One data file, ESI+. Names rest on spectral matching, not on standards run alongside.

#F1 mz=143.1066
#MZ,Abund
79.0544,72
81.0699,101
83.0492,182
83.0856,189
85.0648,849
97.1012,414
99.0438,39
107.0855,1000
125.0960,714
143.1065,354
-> Ion C8H15O2+, likely [M+H]+ of C8H14O2; structure open. Estimated probability 0.80. Observed at 1.0 min.
Peak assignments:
- 79.0544 C6H7+ loss of C2H8O2
- 81.0699 C6H9+ loss of C2H6O2
- 83.0492 C5H7O+ loss of C3H8O
- 83.0856 C6H11+ loss of C2H4O2
- 85.0648 C5H9O+ loss of C3H6O
- 97.1012 C7H13+ loss of CH2O2
- 107.0855 C8H11+ loss of 2 H2O
- 125.0960 C8H13O+ loss of H2O
- 143.1065 C8H15O2+ precursor

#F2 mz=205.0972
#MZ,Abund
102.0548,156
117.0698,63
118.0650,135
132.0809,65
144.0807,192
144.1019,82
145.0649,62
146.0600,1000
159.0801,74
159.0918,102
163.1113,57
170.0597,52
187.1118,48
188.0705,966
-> [M+H]+ of C11H12N2O2. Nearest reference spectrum Tryptophan, NC(Cc1c[nH]c2ccccc12)C(=O)O; the fit is partial, so an isomer is as likely. Ambiguous: O=C(O)CNCc1c[nH]c2ccccc12 fits too. Observed at 1.0 min.
Peak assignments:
- 117.0698 C9H9+ loss of C2H4N2O2
- 118.0650 C8H8N+ loss of C3H5NO2
- 132.0809 C9H10N+ loss of C2H3NO2
- 144.0807 C10H10N+ loss of CH3NO2
- 146.0600 C9H8NO+ loss of C2H5NO
- 159.0918 C10H11N2+ loss of CH2O2
- 170.0597 C11H8NO+ loss of H2O + NH3
- 188.0705 C11H10NO2+ loss of NH3

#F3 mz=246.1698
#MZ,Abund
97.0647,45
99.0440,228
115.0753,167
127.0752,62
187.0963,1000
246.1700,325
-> Best ion formula, uncertain: C12H24NO4+. Estimated probability 0.90. Observed at 1.0 min.
Peak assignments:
- 97.0647 C6H9O+
- 99.0440 C5H7O2+
- 115.0753 C6H11O2+
- 127.0752 C7H11O2+
- 187.0963 C9H15O4+ loss of C3H9N
- 246.1700 C12H24NO4+ precursor

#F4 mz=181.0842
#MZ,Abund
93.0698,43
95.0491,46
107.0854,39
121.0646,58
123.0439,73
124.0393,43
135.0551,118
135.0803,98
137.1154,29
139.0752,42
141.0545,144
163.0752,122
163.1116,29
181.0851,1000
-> Ion formula C10H13O3+; adduct and structure open. Estimated probability 0.91. Observed at 1.1 min.
Peak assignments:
- 93.0698 C7H9+ loss of C3H4O3
- 95.0491 C6H7O+ loss of C4H6O2
- 107.0854 C8H11+ loss of C2H2O3
- 121.0646 C8H9O+ loss of C2H4O2
- 123.0439 C7H7O2+ loss of C3H6O
- 135.0803 C9H11O+ loss of CH2O2
- 139.0752 C8H11O2+ loss of C2H2O
- 141.0545 C7H9O3+ loss of C3H4
- 163.0752 C10H11O2+ loss of H2O
- 181.0851 C10H13O3+ precursor

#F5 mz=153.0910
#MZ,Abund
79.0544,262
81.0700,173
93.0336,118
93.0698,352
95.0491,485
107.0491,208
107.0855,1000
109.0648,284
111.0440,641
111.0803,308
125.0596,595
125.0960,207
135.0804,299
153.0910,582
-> Ion formula C9H13O2+; adduct and structure open. Estimated probability 1.00. Observed at 1.1 min.
Peak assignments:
- 79.0544 C6H7+ loss of C3H6O2
- 81.0700 C6H9+ loss of C3H4O2
- 93.0336 C6H5O+ loss of C3H8O
- 93.0698 C7H9+ loss of C2H4O2
- 95.0491 C6H7O+ loss of C3H6O
- 107.0491 C7H7O+ loss of C2H6O
- 107.0855 C8H11+ loss of CH2O2
- 109.0648 C7H9O+ loss of C2H4O
- 111.0440 C6H7O2+ loss of C3H6
- 111.0803 C7H11O+ loss of C2H2O
- 125.0596 C7H9O2+ loss of C2H4
- 125.0960 C8H13O+ loss of CO
- 135.0804 C9H11O+ loss of H2O
- 153.0910 C9H13O2+ precursor

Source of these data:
Source given for the study: Homo sapiens
Mass spectrometer: Q Exactive
Extract: ethanol
Setting: house
Material: surface swab
Title: Homechem LCMS data
Keywords: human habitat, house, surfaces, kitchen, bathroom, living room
